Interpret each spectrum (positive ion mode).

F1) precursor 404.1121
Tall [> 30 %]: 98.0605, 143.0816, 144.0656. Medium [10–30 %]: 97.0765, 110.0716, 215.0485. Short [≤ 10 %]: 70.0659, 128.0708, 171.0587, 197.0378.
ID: C15H22N3O8S+; most likely C15H21N3O8S as [M+H]+. No structure assigned. RT 4.2 min.
Ranked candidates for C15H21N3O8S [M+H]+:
  COC1(NC(=O)CCCC(N)C(=O)O)C(=O)N2C(C(=O)O)=C(CO)CSC21: 0.44
  other: 0.56
Annotated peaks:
  70.0659 = C4H8N+
  97.0765 = C5H9N2+
  98.0605 = C5H8NO+
  110.0716 = C5H8N3+
  128.0708 = C6H10NO2+
  143.0816 = C6H11N2O2+
  144.0656 = C6H10NO3+
  171.0587 = C7H11N2OS+
  197.0378 = C8H9N2O2S+
  215.0485 = C8H11N2O3S+

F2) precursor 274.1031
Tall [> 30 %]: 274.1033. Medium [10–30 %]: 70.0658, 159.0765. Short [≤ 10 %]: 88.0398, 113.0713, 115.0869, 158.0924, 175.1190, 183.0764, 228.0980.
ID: Ion formula probably C10H16N3O6+. RT 4.2 min.
Annotated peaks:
  70.0658 = C4H8N+
  88.0398 = C3H6NO2+
  113.0713 = C5H9N2O+
  115.0869 = C5H11N2O+
  158.0924 = C6H12N3O2+
  159.0765 = C6H11N2O3+
  183.0764 = C8H11N2O3+ (C2H5NO3 lost)
  228.0980 = C9H14N3O4+ (CH2O2 lost)
  274.1033 = precursor

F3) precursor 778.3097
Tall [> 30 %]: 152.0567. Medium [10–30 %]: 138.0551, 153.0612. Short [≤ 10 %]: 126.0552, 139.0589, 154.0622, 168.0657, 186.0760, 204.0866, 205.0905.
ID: Unknown. RT 4.3 min.

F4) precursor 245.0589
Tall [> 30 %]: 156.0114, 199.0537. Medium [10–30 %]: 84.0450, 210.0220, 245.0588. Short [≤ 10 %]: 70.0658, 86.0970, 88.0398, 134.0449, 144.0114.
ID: C9H13N2O4S+; most likely C9H12N2O4S as [M+H]+. No structure assigned. Class: Carboxylic acids and derivatives. RT 4.3 min.
Annotated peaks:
  70.0658 = C4H8N+
  84.0450 = C4H6NO+
  134.0449 = C4H8NO4+
  144.0114 = C5H6NO2S+
  156.0114 = C6H6NO2S+ (C3H7NO2 lost)
  199.0537 = C8H11N2O2S+ (CH2O2 lost)
  210.0220 = C9H8NO3S+ (H2O + NH3 lost)
  245.0588 = precursor

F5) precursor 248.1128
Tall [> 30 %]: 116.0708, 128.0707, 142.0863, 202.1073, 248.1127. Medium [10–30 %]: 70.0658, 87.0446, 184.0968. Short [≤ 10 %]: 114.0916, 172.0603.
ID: Level 3: related to the [M+H]+ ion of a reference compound, O=C(O)C1CCCN1CC(O)C(O)C(O)CO, with -H2 (-2.0157 Da). 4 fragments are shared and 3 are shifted. So [M+H]+ of C10H17NO6. Treat the relationship as a lead only. RT 4.3 min.
Annotated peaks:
  70.0658 = C4H8N+
  116.0708 = C5H10NO2+
  128.0707 = C6H10NO2+
  142.0863 = C7H12NO2+
  184.0968 = C9H14NO3+ (CH2O2 + H2O lost)
  202.1073 = C9H16NO4+ (CH2O2 lost)
  248.1127 = precursor

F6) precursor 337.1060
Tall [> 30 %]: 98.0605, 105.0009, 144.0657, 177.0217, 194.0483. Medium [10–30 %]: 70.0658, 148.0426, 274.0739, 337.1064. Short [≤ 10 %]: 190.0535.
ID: C12H21N2O7S+; most likely C12H20N2O7S as [M+H]+. No structure assigned. RT 4.4 min.
Ranked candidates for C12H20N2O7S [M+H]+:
  NC(CCCC(=O)NC(CSCCC(=O)O)C(=O)O)C(=O)O (in silico): 0.19
  other: 0.81
Annotated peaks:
  70.0658 = C4H8N+
  98.0605 = C5H8NO+
  105.0009 = C3H5O2S+
  144.0657 = C6H10NO3+
  148.0426 = C5H10NO2S+
  177.0217 = C6H9O4S+
  190.0535 = C7H12NO3S+
  194.0483 = C6H12NO4S+
  337.1064 = precursor

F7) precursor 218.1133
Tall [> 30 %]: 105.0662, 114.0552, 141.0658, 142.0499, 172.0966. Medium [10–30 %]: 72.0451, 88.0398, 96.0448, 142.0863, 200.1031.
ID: C8H16N3O4+; most likely C8H15N3O4 as [M+H]+. No structure assigned. RT 4.5 min.
Annotated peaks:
  72.0451 = C3H6NO+
  88.0398 = C3H6NO2+
  96.0448 = C5H6NO+
  105.0662 = C3H9N2O2+
  114.0552 = C5H8NO2+
  141.0658 = C6H9N2O2+ (C2H7NO2 lost)
  142.0499 = C6H8NO3+ (C2H8N2O lost)
  142.0863 = C7H12NO2+ (CH4N2O2 lost)
  200.1031 = C8H14N3O3+ (H2O lost)

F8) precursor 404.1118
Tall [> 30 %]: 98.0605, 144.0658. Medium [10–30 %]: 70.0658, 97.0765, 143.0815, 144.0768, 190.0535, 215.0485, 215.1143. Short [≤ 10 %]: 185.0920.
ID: C15H22N3O8S+; most likely C15H21N3O8S as [M+H]+. No structure assigned. RT 4.6 min.
Ranked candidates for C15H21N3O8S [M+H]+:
  COC1(NC(=O)CCCC(N)C(=O)O)C(=O)N2C(C(=O)O)=C(CO)CSC21: 0.44
  other: 0.56
Annotated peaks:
  70.0658 = C4H8N+
  97.0765 = C5H9N2+
  98.0605 = C5H8NO+
  143.0815 = C6H11N2O2+
  144.0658 = C6H10NO3+
  144.0768 = C5H10N3O2+
  185.0920 = C8H13N2O3+
  190.0535 = C7H12NO3S+
  215.0485 = C8H11N2O3S+

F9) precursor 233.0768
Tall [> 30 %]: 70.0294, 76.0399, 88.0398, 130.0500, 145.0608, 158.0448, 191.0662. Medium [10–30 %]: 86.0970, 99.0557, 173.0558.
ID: C8H13N2O6+; most likely C8H12N2O6 as [M+H]+. No structure assigned. RT 4.7 min.
Ranked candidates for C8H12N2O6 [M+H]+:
  3-acetamido-4-(carboxymethylamino)-4-oxobutanoic acid, CC(=O)NC(CC(=O)O)C(=O)NCC(=O)O: 0.20
  CC(=O)NC(CC(=O)NCC(=O)O)C(=O)O (in silico): 0.11
  other: 0.69
Annotated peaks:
  70.0294 = C3H4NO+
  76.0399 = C2H6NO2+
  86.0970 = C5H12N+
  88.0398 = C3H6NO2+
  99.0557 = C4H7N2O+
  130.0500 = C5H8NO3+
  145.0608 = C5H9N2O3+ (C3H4O3 lost)
  158.0448 = C6H8NO4+ (C2H5NO2 lost)
  173.0558 = C6H9N2O4+ (C2H4O2 lost)
  191.0662 = C6H11N2O5+ (C2H2O lost)

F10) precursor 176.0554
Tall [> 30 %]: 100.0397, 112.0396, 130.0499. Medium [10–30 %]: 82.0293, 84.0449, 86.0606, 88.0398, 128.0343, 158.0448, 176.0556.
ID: Ion formula C6H10NO5+; adduct and structure open. RT 4.7 min.
Annotated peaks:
  82.0293 = C4H4NO+ (C2H6O4 lost)
  84.0449 = C4H6NO+ (C2H4O4 lost)
  86.0606 = C4H8NO+ (C2H2O4 lost)
  88.0398 = C3H6NO2+ (C3H4O3 lost)
  100.0397 = C4H6NO2+ (C2H4O3 lost)
  112.0396 = C5H6NO2+ (CH2O2 + H2O lost)
  128.0343 = C5H6NO3+ (CH4O2 lost)
  130.0499 = C5H8NO3+ (CH2O2 lost)
  158.0448 = C6H8NO4+ (H2O lost)
  176.0556 = precursor

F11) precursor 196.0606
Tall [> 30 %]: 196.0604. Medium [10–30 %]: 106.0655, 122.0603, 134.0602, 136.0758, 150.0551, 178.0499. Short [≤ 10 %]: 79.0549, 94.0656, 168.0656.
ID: Ion formula C9H10NO4+; adduct and structure open. RT 4.8 min.
Annotated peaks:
  79.0549 = C6H7+
  94.0656 = C6H8N+
  106.0655 = C7H8N+ (C2H2O4 lost)
  122.0603 = C7H8NO+ (C2H2O3 lost)
  134.0602 = C8H8NO+ (CH2O3 lost)
  150.0551 = C8H8NO2+ (CH2O2 lost)
  168.0656 = C8H10NO3+ (CO lost)
  178.0499 = C9H8NO3+ (H2O lost)
  196.0604 = precursor

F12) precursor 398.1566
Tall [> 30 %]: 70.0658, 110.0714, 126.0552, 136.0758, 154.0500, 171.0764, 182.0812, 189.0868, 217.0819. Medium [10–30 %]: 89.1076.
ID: C17H24N3O8+; most likely C17H23N3O8 as [M+H]+. No structure assigned. RT 5.0 min.
Ranked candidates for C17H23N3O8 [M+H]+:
  Ser-Glu-Tyr, NC(CO)C(=O)NC(CCC(=O)O)C(=O)NC(Cc1ccc(O)cc1)C(=O)O: 0.49
  other: 0.51
Annotated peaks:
  70.0658 = C4H8N+
  89.1076 = C4H13N2+
  110.0714 = C5H8N3+
  126.0552 = C6H8NO2+
  136.0758 = C8H10NO+
  154.0500 = C7H8NO3+
  171.0764 = C7H11N2O3+
  182.0812 = C9H12NO3+
  189.0868 = C7H13N2O4+
  217.0819 = C8H13N2O5+

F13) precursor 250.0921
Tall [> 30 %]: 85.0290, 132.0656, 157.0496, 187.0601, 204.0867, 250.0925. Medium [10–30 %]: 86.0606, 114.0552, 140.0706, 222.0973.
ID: Ion formula C9H16NO7+; adduct and structure open. RT 5.0 min.
Annotated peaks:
  85.0290 = C4H5O2+
  86.0606 = C4H8NO+
  114.0552 = C5H8NO2+
  132.0656 = C5H10NO3+
  140.0706 = C7H10NO2+
  157.0496 = C7H9O4+ (C2H7NO3 lost)
  187.0601 = C8H11O5+ (CH5NO2 lost)
  204.0867 = C8H14NO5+ (CH2O2 lost)
  222.0973 = C8H16NO6+ (CO lost)
  250.0925 = precursor

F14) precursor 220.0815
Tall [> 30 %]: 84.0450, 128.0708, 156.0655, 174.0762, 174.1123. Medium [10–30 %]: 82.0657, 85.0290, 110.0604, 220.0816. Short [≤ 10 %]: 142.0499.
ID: Level 3: C8H13NO6 | [M+H]+ | CC(NC(CCC(=O)O)C(=O)O)C(=O)O or isomer. RT 5.0 min.
Annotated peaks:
  82.0657 = C5H8N+
  84.0450 = C4H6NO+
  85.0290 = C4H5O2+
  110.0604 = C6H8NO+
  128.0708 = C6H10NO2+ (C2H4O4 lost)
  142.0499 = C6H8NO3+ (C2H6O3 lost)
  156.0655 = C7H10NO3+ (CH2O2 + H2O lost)
  174.0762 = C7H12NO4+ (CH2O2 lost)
  220.0816 = precursor

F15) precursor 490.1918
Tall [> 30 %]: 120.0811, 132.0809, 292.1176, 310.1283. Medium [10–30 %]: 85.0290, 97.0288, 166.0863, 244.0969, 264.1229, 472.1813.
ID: C21H32NO12+; most likely C21H31NO12 as [M+H]+. No structure assigned. RT 5.1 min.
Ranked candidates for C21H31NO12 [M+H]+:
  O=C(O)C(Cc1ccccc1)NCC1(O)OCC(O)C(OC2OC(CO)C(O)C(O)C2O)C1O: 0.19
  O=C(O)C(Cc1ccccc1)NCC1(O)OC(CO)C(OC2OC(CO)C(O)C(O)C2O)C1O (in silico): 0.05
  other: 0.76
Annotated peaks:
  85.0290 = C4H5O2+
  97.0288 = C5H5O2+
  120.0811 = C8H10N+
  132.0809 = C9H10N+
  166.0863 = C9H12NO2+
  244.0969 = C14H14NO3+
  264.1229 = C14H18NO4+
  310.1283 = C15H20NO6+
  472.1813 = C21H30NO11+ (H2O lost)

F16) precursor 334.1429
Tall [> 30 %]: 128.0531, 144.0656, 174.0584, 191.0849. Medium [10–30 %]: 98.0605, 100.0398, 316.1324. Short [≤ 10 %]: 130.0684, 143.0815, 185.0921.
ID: C13H24N3O5S+; most likely C13H23N3O5S as [M+H]+. No structure assigned. RT 5.1 min.
Ranked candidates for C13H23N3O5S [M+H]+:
  CC1(C)SC(CNC(=O)CCCC(N)C(=O)O)NC1C(=O)O (in silico): 0.18
  other: 0.82
Annotated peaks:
  98.0605 = C5H8NO+
  100.0398 = C4H6NO2+
  128.0531 = C6H10NS+
  130.0684 = C6H12NS+
  143.0815 = C6H11N2O2+
  144.0656 = C6H10NO3+
  174.0584 = C7H12NO2S+
  185.0921 = C8H13N2O3+
  191.0849 = C7H15N2O2S+
  316.1324 = C13H22N3O4S+ (H2O lost)

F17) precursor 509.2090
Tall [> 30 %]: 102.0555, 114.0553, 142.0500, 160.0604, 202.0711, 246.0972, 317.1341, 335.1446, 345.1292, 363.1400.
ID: C19H33N4O12+; most likely C19H32N4O12 as [M+H]+. No structure assigned. RT 5.2 min.
Annotated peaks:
  102.0555 = C4H8NO2+
  114.0553 = C5H8NO2+
  142.0500 = C6H8NO3+
  160.0604 = C6H10NO4+
  202.0711 = C8H12NO5+
  246.0972 = C10H16NO6+
  317.1341 = C13H21N2O7+
  345.1292 = C14H21N2O8+
  363.1400 = C14H23N2O9+

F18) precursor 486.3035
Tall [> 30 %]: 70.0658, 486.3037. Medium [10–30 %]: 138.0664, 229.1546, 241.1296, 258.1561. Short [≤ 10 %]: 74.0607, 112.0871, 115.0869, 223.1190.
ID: C21H40N7O6+; most likely C21H39N7O6 as [M+H]+. No structure assigned. RT 5.4 min.
Annotated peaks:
  70.0658 = C4H8N+
  74.0607 = C3H8NO+
  112.0871 = C5H10N3+
  115.0869 = C5H11N2O+
  138.0664 = C6H8N3O+
  229.1546 = C11H21N2O3+
  241.1296 = C10H17N4O3+
  258.1561 = C10H20N5O3+
  486.3037 = precursor

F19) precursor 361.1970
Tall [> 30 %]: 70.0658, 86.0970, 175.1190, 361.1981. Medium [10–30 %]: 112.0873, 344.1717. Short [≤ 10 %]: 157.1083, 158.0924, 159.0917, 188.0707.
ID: C17H25N6O3+; most likely C17H24N6O3 as [M+H]+. No structure assigned. RT 5.4 min.
Ranked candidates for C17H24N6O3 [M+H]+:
  N=C(N)NCCCC(N)C(=O)NC(Cc1c[nH]c2ccccc12)C(=O)O: 0.19
  other: 0.81
Annotated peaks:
  70.0658 = C4H8N+
  86.0970 = C5H12N+
  112.0873 = C5H10N3+
  157.1083 = C6H13N4O+
  158.0924 = C6H12N3O2+
  159.0917 = C10H11N2+
  175.1190 = C6H15N4O2+
  188.0707 = C11H10NO2+
  344.1717 = C17H22N5O3+ (NH3 lost)
  361.1981 = precursor

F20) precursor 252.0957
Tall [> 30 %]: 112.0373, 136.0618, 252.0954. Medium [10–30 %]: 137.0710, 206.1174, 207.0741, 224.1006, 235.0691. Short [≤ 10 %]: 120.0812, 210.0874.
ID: Ion formula C9H15N3NaO4+; adduct and structure open. Another ion of the same compound would help confirm this. RT 5.4 min.
Annotated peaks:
  112.0373 = C3H7NNaO2+
  120.0812 = C8H10N+
  137.0710 = C7H9N2O+
  207.0741 = C8H12N2NaO3+ (CH3NO lost)
  210.0874 = C9H12N3O3+ (H3NaO lost)
  224.1006 = C8H15N3NaO3+ (CO lost)
  235.0691 = C9H12N2NaO4+ (NH3 lost)
  252.0954 = precursor

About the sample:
Species: Streptomyces clavuligerus
Acquired on: Q Exactive
Extract: methanol
Genotype: nocE overexpression
Study: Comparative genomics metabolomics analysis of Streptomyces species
